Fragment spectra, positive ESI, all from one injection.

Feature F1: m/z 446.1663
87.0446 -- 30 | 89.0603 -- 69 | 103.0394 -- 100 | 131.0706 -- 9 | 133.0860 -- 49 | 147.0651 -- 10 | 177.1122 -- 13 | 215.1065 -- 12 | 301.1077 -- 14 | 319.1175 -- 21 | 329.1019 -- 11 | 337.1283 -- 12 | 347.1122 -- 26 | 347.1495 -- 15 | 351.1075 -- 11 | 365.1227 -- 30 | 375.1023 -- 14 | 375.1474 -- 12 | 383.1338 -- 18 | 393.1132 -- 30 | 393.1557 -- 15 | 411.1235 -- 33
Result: C19H28NO11+; most likely C19H24O11 as [M+NH4]+. No structure assigned. Estimated probability 0.91. RT 3.7 min.
Annotated peaks: 383.1338 C18H23O9+ loss of CH5NO2 | 337.1283 C17H21O7+ | 301.1077 C17H17O5+ | 215.1065 C14H15O2+ | 177.1122 C8H17O4+ | 147.0651 C6H11O4+ | 133.0860 C6H13O3+ | 131.0706 C6H11O3+ | 103.0394 C4H7O3+ | 89.0603 C4H9O2+ | 87.0446 C4H7O2+

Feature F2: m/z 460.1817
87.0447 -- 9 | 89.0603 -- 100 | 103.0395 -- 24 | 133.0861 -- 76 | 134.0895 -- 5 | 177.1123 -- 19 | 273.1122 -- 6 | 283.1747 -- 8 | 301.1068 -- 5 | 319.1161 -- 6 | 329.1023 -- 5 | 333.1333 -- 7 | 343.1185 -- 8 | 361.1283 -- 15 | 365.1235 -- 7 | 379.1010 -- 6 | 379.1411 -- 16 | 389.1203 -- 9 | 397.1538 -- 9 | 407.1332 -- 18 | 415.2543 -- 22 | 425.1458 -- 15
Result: C20H30NO11+; most likely C20H26O11 as [M+NH4]+. No structure assigned. Estimated probability 0.94. RT 3.8 min.
Annotated peaks: 425.1458 C20H25O10+ loss of H2O + NH3 | 379.1411 C19H23O8+ loss of CH7NO3 | 365.1235 C18H21O8+ loss of C2H9NO3 | 361.1283 C19H21O7+ loss of CH9NO4 | 343.1185 C19H19O6+ | 333.1333 C18H21O6+ | 329.1023 C18H17O6+ | 177.1123 C8H17O4+ | 133.0861 C6H13O3+ | 103.0395 C4H7O3+ | 89.0603 C4H9O2+ | 87.0447 C4H7O2+
Chance of each structure for C20H26O11 [M+NH4]+: Yadanziolide B, CC1=CC(=O)C(O)C2(C)C1C(O)C1OC(=O)C(O)C3(O)C4(CO)OCC13C2C(O)C4O: 9% | Pasakbumin D, CC1=CC(=O)C(O)C2(C)C1CC1OC(=O)C(O)C3(O)C(O)(CO)C(O)C4(O)OCC13C42: 5% | not listed: 86%

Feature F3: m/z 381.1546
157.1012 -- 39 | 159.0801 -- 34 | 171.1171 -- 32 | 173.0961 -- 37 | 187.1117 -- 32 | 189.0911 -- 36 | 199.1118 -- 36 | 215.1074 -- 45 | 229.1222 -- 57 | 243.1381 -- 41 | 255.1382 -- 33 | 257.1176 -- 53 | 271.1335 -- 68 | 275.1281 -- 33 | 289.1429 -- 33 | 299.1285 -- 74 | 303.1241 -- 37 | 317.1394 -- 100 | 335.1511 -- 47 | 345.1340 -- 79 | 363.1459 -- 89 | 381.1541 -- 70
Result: Ion formula C19H25O8+; adduct and structure open. Estimated probability 1.00. RT 4.5 min.
Annotated peaks: 381.1541 C19H25O8+ (precursor) | 363.1459 C19H23O7+ loss of H2O | 345.1340 C19H21O6+ loss of 2 H2O | 317.1394 C18H21O5+ loss of CH2O2 + H2O | 303.1241 C17H19O5+ loss of C2H6O3 | 299.1285 C18H19O4+ loss of CH6O4 | 275.1281 C16H19O4+ | 271.1335 C17H19O3+ | 257.1176 C16H17O3+ | 255.1382 C17H19O2+ | 243.1381 C16H19O2+ | 229.1222 C15H17O2+ | 215.1074 C14H15O2+ | 199.1118 C14H15O+ | 189.0911 C12H13O2+ | 187.1117 C13H15O+ | 173.0961 C12H13O+ | 171.1171 C13H15+ | 159.0801 C11H11O+ | 157.1012 C12H13+

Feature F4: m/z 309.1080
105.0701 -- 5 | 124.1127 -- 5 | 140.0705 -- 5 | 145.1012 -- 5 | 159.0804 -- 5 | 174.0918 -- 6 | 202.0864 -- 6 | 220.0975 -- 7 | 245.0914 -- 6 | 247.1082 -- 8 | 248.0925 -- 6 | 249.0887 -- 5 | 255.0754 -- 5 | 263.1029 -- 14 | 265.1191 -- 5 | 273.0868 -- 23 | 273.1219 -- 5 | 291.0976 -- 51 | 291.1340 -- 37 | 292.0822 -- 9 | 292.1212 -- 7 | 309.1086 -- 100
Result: Ion formula C14H17N2O6+; adduct and structure open. Estimated probability 1.00. RT 1.2 min.
Annotated peaks: 309.1086 C14H17N2O6+ (precursor) | 292.0822 C14H14NO6+ loss of NH3 | 291.0976 C14H15N2O5+ loss of H2O | 265.1191 C13H17N2O4+ loss of CO2 | 263.1029 C13H15N2O4+ loss of CH2O2 | 255.0754 C11H13NO6+• | 249.0887 C12H13N2O4+ loss of C2H4O2 | 248.0925 C13H14NO4+ loss of CH3NO2 | 247.1082 C13H15N2O3+ loss of CH2O3 | 220.0975 C12H14NO3+ loss of C2H3NO3 | 202.0864 C12H12NO2+ | 174.0918 C11H12NO+ | 159.0804 C11H11O+ | 145.1012 C11H13+ | 140.0705 C7H10NO2+ | 124.1127 C8H14N+ | 105.0701 C8H9+

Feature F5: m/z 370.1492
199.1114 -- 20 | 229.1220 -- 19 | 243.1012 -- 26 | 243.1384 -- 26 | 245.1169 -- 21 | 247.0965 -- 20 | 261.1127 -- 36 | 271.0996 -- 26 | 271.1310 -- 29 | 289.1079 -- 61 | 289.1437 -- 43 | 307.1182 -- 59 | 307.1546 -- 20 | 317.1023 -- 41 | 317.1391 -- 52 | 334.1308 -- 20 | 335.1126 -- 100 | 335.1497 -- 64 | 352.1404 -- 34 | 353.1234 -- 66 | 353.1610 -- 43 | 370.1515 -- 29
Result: Ion formula C17H24NO8+; adduct and structure open. Estimated probability 0.99. RT 4.0 min.
Annotated peaks: 370.1515 C17H24NO8+ (precursor) | 353.1234 C17H21O8+ loss of NH3 | 352.1404 C17H22NO7+ loss of H2O | 335.1126 C17H19O7+ loss of H2O + NH3 | 317.1023 C17H17O6+ loss of 2 H2O + NH3 | 307.1182 C16H19O6+ loss of CH5NO2 | 289.1079 C16H17O5+ loss of CH7NO3 | 261.1127 C15H17O4+ | 247.0965 C14H15O4+ | 243.1384 C16H19O2+ | 199.1114 C14H15O+

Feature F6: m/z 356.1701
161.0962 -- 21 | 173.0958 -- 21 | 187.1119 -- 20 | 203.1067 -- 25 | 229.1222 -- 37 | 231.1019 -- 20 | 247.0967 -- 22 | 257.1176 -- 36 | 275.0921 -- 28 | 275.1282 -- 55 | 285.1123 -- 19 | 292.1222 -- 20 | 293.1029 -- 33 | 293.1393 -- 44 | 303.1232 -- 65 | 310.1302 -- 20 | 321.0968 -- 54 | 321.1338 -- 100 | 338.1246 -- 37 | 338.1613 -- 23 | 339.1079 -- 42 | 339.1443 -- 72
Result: Ion formula C17H26NO7+; adduct and structure open. Estimated probability 1.00. RT 4.0 min.
Annotated peaks: 339.1443 C17H23O7+ loss of NH3 | 338.1613 C17H24NO6+ loss of H2O | 321.1338 C17H21O6+ loss of H2O + NH3 | 310.1302 C15H20NO6+ loss of C2H6O | 303.1232 C17H19O5+ loss of 2 H2O + NH3 | 293.1393 C16H21O5+ loss of CH5NO2 | 293.1029 C15H17O6+ loss of C2H9NO | 285.1123 C17H17O4+ loss of H9NO3 | 275.1282 C16H19O4+ loss of CH7NO3 | 275.0921 C15H15O5+ loss of C2H11NO2 | 257.1176 C16H17O3+ loss of CH9NO4 | 247.0967 C14H15O4+ | 231.1019 C14H15O3+ | 229.1222 C15H17O2+ | 203.1067 C13H15O2+ | 187.1119 C13H15O+ | 173.0958 C12H13O+ | 161.0962 C11H13O+

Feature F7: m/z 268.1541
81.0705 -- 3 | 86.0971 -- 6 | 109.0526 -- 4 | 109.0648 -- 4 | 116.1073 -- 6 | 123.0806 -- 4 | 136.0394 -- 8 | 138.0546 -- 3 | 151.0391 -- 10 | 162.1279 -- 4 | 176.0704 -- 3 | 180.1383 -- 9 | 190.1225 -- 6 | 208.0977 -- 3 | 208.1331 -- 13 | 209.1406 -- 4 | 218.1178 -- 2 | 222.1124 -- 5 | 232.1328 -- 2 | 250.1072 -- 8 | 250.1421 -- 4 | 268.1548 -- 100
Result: Ion formula C14H22NO4+; adduct and structure open. Estimated probability 0.99. RT 3.7 min.
Annotated peaks: 268.1548 C14H22NO4+ (precursor) | 222.1124 C12H16NO3+ loss of C2H6O | 218.1178 C13H16NO2+ loss of CH6O2 | 208.1331 C12H18NO2+ loss of C2H4O2 | 208.0977 C11H14NO3+ loss of C3H8O | 190.1225 C12H16NO+ loss of C2H6O3 | 180.1383 C11H18NO+ loss of C3H4O3 | 162.1279 C11H16N+ | 151.0391 C8H7O3+ | 138.0546 C7H8NO2+ | 136.0394 C7H6NO2+ | 123.0806 C8H11O+ | 116.1073 C6H14NO+ | 109.0648 C7H9O+ | 109.0526 C6H7NO+• | 86.0971 C5H12N+ | 81.0705 C6H9+

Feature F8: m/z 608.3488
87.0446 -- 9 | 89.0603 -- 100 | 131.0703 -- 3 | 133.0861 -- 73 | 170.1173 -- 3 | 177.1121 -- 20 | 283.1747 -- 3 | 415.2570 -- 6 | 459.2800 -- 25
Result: C25H54NO15+; most likely C25H50O15 as [M+NH4]+. No structure assigned. Likely class: Organooxygen compounds. Estimated probability 0.93. RT 3.9 min.
Annotated peaks: 177.1121 C8H17O4+ | 133.0861 C6H13O3+ | 89.0603 C4H9O2+ | 87.0446 C4H7O2+
Chance of each structure for C25H50O15 [M+NH4]+: OCCOCCOCCOCCOCCOCCOCCOCCOCCOCCOC1OCC(O)C(O)C1O (in silico): 13% | OCCOCCOCCOCCOCCOCCOCCOCCOCCOCCOC1OC(CO)C(O)C1O (in silico): 6% | O=C(O)OCCOCCOCCOCCOCCOCCOCCOCCOCCOCCOCCOCCO: 4% | not listed: 77%

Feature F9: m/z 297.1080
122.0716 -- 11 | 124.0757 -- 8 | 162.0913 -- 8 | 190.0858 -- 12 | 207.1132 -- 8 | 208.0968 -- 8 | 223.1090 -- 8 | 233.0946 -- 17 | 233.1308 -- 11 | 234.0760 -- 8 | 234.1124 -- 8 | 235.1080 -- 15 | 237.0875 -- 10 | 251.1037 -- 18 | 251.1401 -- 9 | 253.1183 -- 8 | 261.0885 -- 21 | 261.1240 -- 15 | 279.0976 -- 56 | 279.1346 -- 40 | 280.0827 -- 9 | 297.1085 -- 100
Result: Ion formula C13H17N2O6+; adduct and structure open. Estimated probability 1.00. RT 1.0 min.
Annotated peaks: 297.1085 C13H17N2O6+ (precursor) | 280.0827 C13H14NO6+ loss of NH3 | 279.0976 C13H15N2O5+ loss of H2O | 261.0885 C13H13N2O4+ loss of 2 H2O | 253.1183 C12H17N2O4+ loss of CO2 | 251.1037 C12H15N2O4+ loss of CH2O2 | 237.0875 C11H13N2O4+ loss of C2H4O2 | 235.1080 C12H15N2O3+ loss of CH2O3 | 234.0760 C12H12NO4+ loss of CH5NO2 | 223.1090 C11H15N2O3+ loss of C2H2O3 | 208.0968 C11H14NO3+ loss of C2H3NO3 | 207.1132 C11H15N2O2+ loss of C2H2O4 | 162.0913 C10H12NO+ | 124.0757 C7H10NO+

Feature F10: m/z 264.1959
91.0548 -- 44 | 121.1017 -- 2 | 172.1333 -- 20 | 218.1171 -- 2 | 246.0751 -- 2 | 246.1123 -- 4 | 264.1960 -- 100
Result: Ion formula C16H26NO2+; adduct and structure open. Estimated probability 1.00. RT 4.3 min.
Annotated peaks: 264.1960 C16H26NO2+ (precursor) | 172.1333 C9H18NO2+ loss of C7H8 | 91.0548 C7H7+

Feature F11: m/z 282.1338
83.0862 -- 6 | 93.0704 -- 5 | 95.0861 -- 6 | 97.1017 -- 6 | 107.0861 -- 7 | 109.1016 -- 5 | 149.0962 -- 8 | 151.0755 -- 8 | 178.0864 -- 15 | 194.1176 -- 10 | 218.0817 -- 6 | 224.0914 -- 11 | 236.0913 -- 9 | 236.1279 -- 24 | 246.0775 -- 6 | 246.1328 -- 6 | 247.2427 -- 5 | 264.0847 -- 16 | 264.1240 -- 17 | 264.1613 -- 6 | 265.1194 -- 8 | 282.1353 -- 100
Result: C14H20NO5+; most likely C14H19NO5 as [M+H]+. No structure assigned. Estimated probability 0.92. RT 1.9 min.
Annotated peaks: 282.1353 C14H20NO5+ (precursor) | 264.1240 C14H18NO4+ loss of H2O | 236.1279 C13H18NO3+ loss of CH2O2 | 218.0817 C12H12NO3+ loss of C2H8O2 | 194.1176 C11H16NO2+ loss of C3H4O3 | 178.0864 C10H12NO2+ | 151.0755 C9H11O2+ | 149.0962 C10H13O+ | 109.1016 C8H13+ | 107.0861 C8H11+ | 97.1017 C7H13+ | 95.0861 C7H11+ | 93.0704 C7H9+ | 83.0862 C6H11+

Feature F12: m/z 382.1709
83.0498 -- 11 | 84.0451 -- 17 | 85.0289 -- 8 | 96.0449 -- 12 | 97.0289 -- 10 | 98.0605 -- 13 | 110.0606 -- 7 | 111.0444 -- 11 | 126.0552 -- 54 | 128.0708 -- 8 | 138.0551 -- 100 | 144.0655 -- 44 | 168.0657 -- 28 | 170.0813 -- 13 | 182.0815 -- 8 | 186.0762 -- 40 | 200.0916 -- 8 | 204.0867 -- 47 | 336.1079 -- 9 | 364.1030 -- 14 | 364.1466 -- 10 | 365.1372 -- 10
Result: C15H28NO10+; most likely C15H27NO10 as [M+H]+. No structure assigned. Likely class: Organooxygen compounds. Estimated probability 0.98. RT 1.0 min.
Annotated peaks: 204.0867 C8H14NO5+ | 200.0916 C9H14NO4+ | 186.0762 C8H12NO4+ | 182.0815 C9H12NO3+ | 170.0813 C8H12NO3+ | 168.0657 C8H10NO3+ | 144.0655 C6H10NO3+ | 138.0551 C7H8NO2+ | 128.0708 C6H10NO2+ | 126.0552 C6H8NO2+ | 111.0444 C6H7O2+ | 110.0606 C6H8NO+ | 98.0605 C5H8NO+ | 97.0289 C5H5O2+ | 96.0449 C5H6NO+ | 85.0289 C4H5O2+ | 84.0451 C4H6NO+ | 83.0498 C5H7O+

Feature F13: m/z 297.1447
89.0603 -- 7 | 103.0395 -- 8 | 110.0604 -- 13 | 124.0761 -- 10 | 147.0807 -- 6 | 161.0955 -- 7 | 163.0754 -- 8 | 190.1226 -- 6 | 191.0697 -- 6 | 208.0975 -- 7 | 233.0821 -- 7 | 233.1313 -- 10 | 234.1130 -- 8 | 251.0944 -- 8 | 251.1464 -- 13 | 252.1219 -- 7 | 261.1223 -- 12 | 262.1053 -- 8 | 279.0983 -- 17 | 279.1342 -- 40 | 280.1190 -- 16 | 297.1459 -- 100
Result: Ion formula C14H21N2O5+; adduct and structure open. Estimated probability 0.99. RT 2.5 min.
Annotated peaks: 297.1459 C14H21N2O5+ (precursor) | 280.1190 C14H18NO5+ loss of NH3 | 279.1342 C14H19N2O4+ loss of H2O | 234.1130 C13H16NO3+ loss of CH5NO2 | 233.0821 C13H13O4+ loss of CH8N2O | 208.0975 C11H14NO3+ loss of C3H7NO2 | 190.1226 C12H16NO+ | 163.0754 C10H11O2+ | 147.0807 C10H11O+ | 124.0761 C7H10NO+ | 110.0604 C6H8NO+ | 103.0395 C4H7O3+ | 89.0603 C4H9O2+

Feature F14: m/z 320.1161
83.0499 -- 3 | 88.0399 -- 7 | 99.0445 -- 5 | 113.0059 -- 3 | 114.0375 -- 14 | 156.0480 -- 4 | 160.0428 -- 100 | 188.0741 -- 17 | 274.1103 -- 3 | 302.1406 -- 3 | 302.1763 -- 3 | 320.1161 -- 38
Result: Ion formula C13H22NO6S+; adduct and structure open. Likely class: Carboxylic acids and derivatives. Estimated probability 0.99. RT 3.8 min.
Annotated peaks: 320.1161 C13H22NO6S+ (precursor) | 188.0741 C8H14NO2S+ | 160.0428 C6H10NO2S+ | 156.0480 C7H10NOS+ | 114.0375 C5H8NS+ | 99.0445 C5H7O2+ | 88.0399 C3H6NO2+

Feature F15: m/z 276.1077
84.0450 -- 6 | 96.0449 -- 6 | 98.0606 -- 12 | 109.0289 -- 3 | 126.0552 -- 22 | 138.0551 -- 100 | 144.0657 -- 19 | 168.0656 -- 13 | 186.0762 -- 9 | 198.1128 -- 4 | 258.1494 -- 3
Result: Ion formula C11H18NO7+; adduct and structure open. Likely class: Organooxygen compounds. Estimated probability 1.00. RT 1.3 min.
Annotated peaks: 198.1128 C10H16NO3+ loss of CH2O4 | 186.0762 C8H12NO4+ loss of C3H6O3 | 168.0656 C8H10NO3+ | 144.0657 C6H10NO3+ | 138.0551 C7H8NO2+ | 126.0552 C6H8NO2+ | 98.0606 C5H8NO+ | 96.0449 C5H6NO+ | 84.0450 C4H6NO+

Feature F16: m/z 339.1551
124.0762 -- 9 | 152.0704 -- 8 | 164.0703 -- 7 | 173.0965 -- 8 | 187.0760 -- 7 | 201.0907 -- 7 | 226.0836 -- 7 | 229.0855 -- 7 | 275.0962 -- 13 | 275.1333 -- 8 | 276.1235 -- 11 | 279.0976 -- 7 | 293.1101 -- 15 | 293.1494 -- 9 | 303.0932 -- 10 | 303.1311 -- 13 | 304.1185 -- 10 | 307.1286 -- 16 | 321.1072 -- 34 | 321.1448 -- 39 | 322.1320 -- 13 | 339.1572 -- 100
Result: Ion formula C16H23N2O6+; adduct and structure open. Estimated probability 0.94. RT 2.6 min.
Annotated peaks: 339.1572 C16H23N2O6+ (precursor) | 321.1448 C16H21N2O5+ loss of H2O | 304.1185 C16H18NO5+ loss of H2O + NH3 | 279.0976 C13H15N2O5+ loss of C3H8O | 276.1235 C15H18NO4+ loss of CH5NO2 | 226.0836 C11H14O5+• | 201.0907 C13H13O2+ | 187.0760 C12H11O2+ | 173.0965 C12H13O+ | 164.0703 C9H10NO2+ | 152.0704 C8H10NO2+ | 124.0762 C7H10NO+
Chance of each structure for C16H22N2O6 [M+H]+: Pyriferine b, C=C1CCC(OC)C(=O)C1=C(O)C1(C)NC(=O)CCC(N)C(=O)O1: 13% | not listed: 87%

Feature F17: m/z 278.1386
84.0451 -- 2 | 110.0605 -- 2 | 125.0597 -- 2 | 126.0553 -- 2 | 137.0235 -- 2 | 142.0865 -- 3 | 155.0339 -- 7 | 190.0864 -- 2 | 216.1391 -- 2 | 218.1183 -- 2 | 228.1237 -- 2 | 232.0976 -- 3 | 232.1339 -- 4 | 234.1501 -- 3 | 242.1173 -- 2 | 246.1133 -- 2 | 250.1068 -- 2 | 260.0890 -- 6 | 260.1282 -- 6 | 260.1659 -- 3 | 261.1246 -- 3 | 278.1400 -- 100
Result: Ion formula C15H20NO4+; adduct and structure open. Estimated probability 0.99. RT 2.1 min.
Annotated peaks: 278.1400 C15H20NO4+ (precursor) | 260.1282 C15H18NO3+ loss of H2O | 246.1133 C14H16NO3+ loss of CH4O | 234.1501 C14H20NO2+ loss of CO2 | 232.1339 C14H18NO2+ loss of CH2O2 | 232.0976 C13H14NO3+ loss of C2H6O | 228.1237 C11H18NO4+ loss of C4H2 | 218.1183 C13H16NO2+ loss of C2H4O2 | 216.1391 C14H18NO+ loss of CH2O3 | 190.0864 C11H12NO2+ loss of C4H8O2 | 155.0339 C7H7O4+ | 142.0865 C7H12NO2+ | 137.0235 C7H5O3+ | 126.0553 C6H8NO2+ | 125.0597 C7H9O2+ | 110.0605 C6H8NO+ | 84.0451 C4H6NO+

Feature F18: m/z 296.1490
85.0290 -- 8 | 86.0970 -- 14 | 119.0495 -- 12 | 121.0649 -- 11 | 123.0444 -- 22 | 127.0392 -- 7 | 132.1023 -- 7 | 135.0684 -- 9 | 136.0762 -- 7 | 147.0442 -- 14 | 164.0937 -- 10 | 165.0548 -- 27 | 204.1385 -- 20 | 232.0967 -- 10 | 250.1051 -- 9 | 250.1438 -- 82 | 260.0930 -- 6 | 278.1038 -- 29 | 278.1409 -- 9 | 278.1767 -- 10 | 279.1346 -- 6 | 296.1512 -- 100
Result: C15H22NO5+; most likely C15H21NO5 as [M+H]+. No structure assigned. Likely class: Carboxylic acids and derivatives. Estimated probability 0.98. RT 2.0 min.
Annotated peaks: 296.1512 C15H22NO5+ (precursor) | 250.1438 C14H20NO3+ loss of CH2O2 | 232.0967 C13H14NO3+ loss of C2H8O2 | 204.1385 C13H18NO+ loss of C2H4O4 | 165.0548 C9H9O3+ | 147.0442 C9H7O2+ | 136.0762 C8H10NO+ | 135.0684 C8H9NO+• | 132.1023 C6H14NO2+ | 127.0392 C6H7O3+ | 123.0444 C7H7O2+ | 121.0649 C8H9O+ | 119.0495 C8H7O+ | 86.0970 C5H12N+ | 85.0290 C4H5O2+
Chance of each structure for C15H21NO5 [M+H]+: CC(C)CC(NC(Cc1ccc(O)cc1)C(=O)O)C(=O)O: 11% | not listed: 89%

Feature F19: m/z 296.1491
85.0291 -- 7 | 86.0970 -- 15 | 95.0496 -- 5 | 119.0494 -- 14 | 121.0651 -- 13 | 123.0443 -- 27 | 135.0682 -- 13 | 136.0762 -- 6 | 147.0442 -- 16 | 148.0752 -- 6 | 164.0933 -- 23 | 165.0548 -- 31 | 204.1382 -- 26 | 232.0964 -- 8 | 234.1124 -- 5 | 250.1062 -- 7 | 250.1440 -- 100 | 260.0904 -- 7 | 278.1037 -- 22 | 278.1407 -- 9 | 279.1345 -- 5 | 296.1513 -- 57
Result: C15H22NO5+; most likely C15H21NO5 as [M+H]+. No structure assigned. Likely class: Carboxylic acids and derivatives. Estimated probability 0.99. RT 2.3 min.
Annotated peaks: 296.1513 C15H22NO5+ (precursor) | 250.1440 C14H20NO3+ loss of CH2O2 | 234.1124 C13H16NO3+ loss of C2H6O2 | 204.1382 C13H18NO+ loss of C2H4O4 | 165.0548 C9H9O3+ | 148.0752 C9H10NO+ | 147.0442 C9H7O2+ | 136.0762 C8H10NO+ | 135.0682 C8H9NO+• | 123.0443 C7H7O2+ | 121.0651 C8H9O+ | 119.0494 C8H7O+ | 95.0496 C6H7O+ | 86.0970 C5H12N+ | 85.0291 C4H5O2+
Chance of each structure for C15H21NO5 [M+H]+: CC(C)CC(NC(Cc1ccc(O)cc1)C(=O)O)C(=O)O: 11% | not listed: 89%

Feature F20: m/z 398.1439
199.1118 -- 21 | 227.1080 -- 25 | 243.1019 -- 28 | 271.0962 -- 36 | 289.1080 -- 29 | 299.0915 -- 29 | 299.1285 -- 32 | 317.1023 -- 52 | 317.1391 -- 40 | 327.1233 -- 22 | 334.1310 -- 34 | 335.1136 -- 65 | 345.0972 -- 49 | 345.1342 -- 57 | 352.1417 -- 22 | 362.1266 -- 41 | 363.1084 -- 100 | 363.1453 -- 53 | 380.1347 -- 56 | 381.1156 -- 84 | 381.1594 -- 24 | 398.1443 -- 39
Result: Ion formula C18H24NO9+; adduct and structure open. Estimated probability 0.95. RT 3.1 min.
Annotated peaks: 398.1443 C18H24NO9+ (precursor) | 380.1347 C18H22NO8+ loss of H2O | 363.1084 C18H19O8+ loss of H2O + NH3 | 345.0972 C18H17O7+ loss of 2 H2O + NH3 | 335.1136 C17H19O7+ loss of CH5NO2 | 317.1023 C17H17O6+ loss of CH7NO3 | 299.0915 C17H15O5+ loss of CH9NO4 | 289.1080 C16H17O5+ | 243.1019 C15H15O3+ | 227.1080 C15H15O2+ | 199.1118 C14H15O+

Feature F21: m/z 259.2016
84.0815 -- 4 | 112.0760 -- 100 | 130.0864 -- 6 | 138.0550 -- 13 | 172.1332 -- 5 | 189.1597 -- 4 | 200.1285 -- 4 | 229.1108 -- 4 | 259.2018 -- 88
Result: Ion formula C13H27N2O3+; adduct and structure open. Estimated probability 0.98. RT 1.6 min.
Annotated peaks: 259.2018 C13H27N2O3+ (precursor) | 172.1332 C9H18NO2+ loss of C4H9NO | 138.0550 C7H8NO2+ | 130.0864 C6H12NO2+ | 112.0760 C6H10NO+

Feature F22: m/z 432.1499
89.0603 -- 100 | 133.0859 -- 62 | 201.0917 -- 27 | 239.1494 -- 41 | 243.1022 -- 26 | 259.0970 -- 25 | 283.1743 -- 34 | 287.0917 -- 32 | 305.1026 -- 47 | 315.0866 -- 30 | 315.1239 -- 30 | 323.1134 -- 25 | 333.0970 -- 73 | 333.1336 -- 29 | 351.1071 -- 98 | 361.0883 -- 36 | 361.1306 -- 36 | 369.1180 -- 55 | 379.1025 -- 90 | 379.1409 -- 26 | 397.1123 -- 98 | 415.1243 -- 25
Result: C18H26NO11+; most likely C18H22O11 as [M+NH4]+. No structure assigned. Estimated probability 0.93. RT 2.5 min.
Annotated peaks: 415.1243 C18H23O11+ loss of NH3 | 379.1025 C18H19O9+ loss of 2 H2O + NH3 | 333.0970 C17H17O7+ loss of CH9NO4 | 323.1134 C16H19O7+ | 315.0866 C17H15O6+ | 305.1026 C16H17O6+ | 287.0917 C16H15O5+ | 259.0970 C15H15O4+ | 243.1022 C15H15O3+ | 201.0917 C13H13O2+ | 133.0859 C6H13O3+ | 89.0603 C4H9O2+

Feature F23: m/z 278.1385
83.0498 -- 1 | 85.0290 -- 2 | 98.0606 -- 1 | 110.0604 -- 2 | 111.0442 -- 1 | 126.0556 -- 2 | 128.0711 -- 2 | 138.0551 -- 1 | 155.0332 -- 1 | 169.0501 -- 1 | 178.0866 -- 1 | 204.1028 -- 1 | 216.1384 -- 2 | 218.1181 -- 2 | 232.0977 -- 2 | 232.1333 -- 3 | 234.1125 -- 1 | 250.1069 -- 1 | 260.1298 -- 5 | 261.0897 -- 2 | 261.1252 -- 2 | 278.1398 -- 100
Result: Ion formula C15H20NO4+; adduct and structure open. Estimated probability 0.98. RT 1.0 min.
Annotated peaks: 278.1398 C15H20NO4+ (precursor) | 260.1298 C15H18NO3+ loss of H2O | 234.1125 C13H16NO3+ loss of C2H4O | 232.1333 C14H18NO2+ loss of CH2O2 | 232.0977 C13H14NO3+ loss of C2H6O | 218.1181 C13H16NO2+ loss of C2H4O2 | 216.1384 C14H18NO+ loss of CH2O3 | 204.1028 C12H14NO2+ loss of C3H6O2 | 178.0866 C10H12NO2+ | 169.0501 C8H9O4+ | 138.0551 C7H8NO2+ | 128.0711 C6H10NO2+ | 126.0556 C6H8NO2+ | 111.0442 C6H7O2+ | 110.0604 C6H8NO+ | 98.0606 C5H8NO+ | 85.0290 C4H5O2+ | 83.0498 C5H7O+

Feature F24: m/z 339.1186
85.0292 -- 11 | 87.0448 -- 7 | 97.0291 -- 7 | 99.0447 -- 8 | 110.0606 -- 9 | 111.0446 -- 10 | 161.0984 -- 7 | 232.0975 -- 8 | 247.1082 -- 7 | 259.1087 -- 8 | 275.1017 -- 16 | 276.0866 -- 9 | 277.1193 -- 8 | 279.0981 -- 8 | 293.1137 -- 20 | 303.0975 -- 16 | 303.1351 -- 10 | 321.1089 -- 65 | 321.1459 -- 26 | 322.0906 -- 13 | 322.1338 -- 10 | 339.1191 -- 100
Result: Ion formula C15H19N2O7+; adduct and structure open. Estimated probability 0.97. RT 1.0 min.
Annotated peaks: 339.1191 C15H19N2O7+ (precursor) | 321.1089 C15H17N2O6+ loss of H2O | 303.0975 C15H15N2O5+ loss of 2 H2O | 293.1137 C14H17N2O5+ loss of CH2O2 | 279.0981 C13H15N2O5+ loss of C2H4O2 | 277.1193 C14H17N2O4+ loss of CH2O3 | 276.0866 C14H14NO5+ loss of CH5NO2 | 275.1017 C11H17NO7+• | 259.1087 C14H15N2O3+ loss of CH4O4 | 247.1082 C13H15N2O3+ loss of C2H4O4 | 232.0975 C13H14NO3+ | 111.0446 C6H7O2+ | 110.0606 C6H8NO+ | 99.0447 C5H7O2+ | 97.0291 C5H5O2+ | 87.0448 C4H7O2+ | 85.0292 C4H5O2+

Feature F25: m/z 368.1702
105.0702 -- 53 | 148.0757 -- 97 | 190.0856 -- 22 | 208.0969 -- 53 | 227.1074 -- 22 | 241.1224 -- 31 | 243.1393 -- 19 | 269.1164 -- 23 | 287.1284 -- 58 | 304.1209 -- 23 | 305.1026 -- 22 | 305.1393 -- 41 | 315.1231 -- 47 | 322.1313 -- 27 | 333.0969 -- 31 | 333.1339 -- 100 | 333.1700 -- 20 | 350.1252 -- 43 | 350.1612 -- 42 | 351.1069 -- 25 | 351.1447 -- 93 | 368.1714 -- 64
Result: Ion formula C18H26NO7+; adduct and structure open. Estimated probability 1.00. RT 4.3 min.
Annotated peaks: 368.1714 C18H26NO7+ (precursor) | 351.1447 C18H23O7+ loss of NH3 | 350.1612 C18H24NO6+ loss of H2O | 333.1339 C18H21O6+ loss of H2O + NH3 | 315.1231 C18H19O5+ loss of 2 H2O + NH3 | 305.1393 C17H21O5+ loss of CH5NO2 | 305.1026 C16H17O6+ loss of C2H9NO | 287.1284 C17H19O4+ loss of CH7NO3 | 243.1393 C16H19O2+ | 241.1224 C16H17O2+ | 227.1074 C15H15O2+ | 208.0969 C11H14NO3+ | 105.0702 C8H9+

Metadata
Source given for the study: environmental samples
Mass spectrometer: Q Exactive
Preparation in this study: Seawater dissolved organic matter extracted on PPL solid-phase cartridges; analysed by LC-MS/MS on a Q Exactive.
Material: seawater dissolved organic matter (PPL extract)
Extract: PPL solid phase extraction
Setting: coastal survey (MBHUI)
Project: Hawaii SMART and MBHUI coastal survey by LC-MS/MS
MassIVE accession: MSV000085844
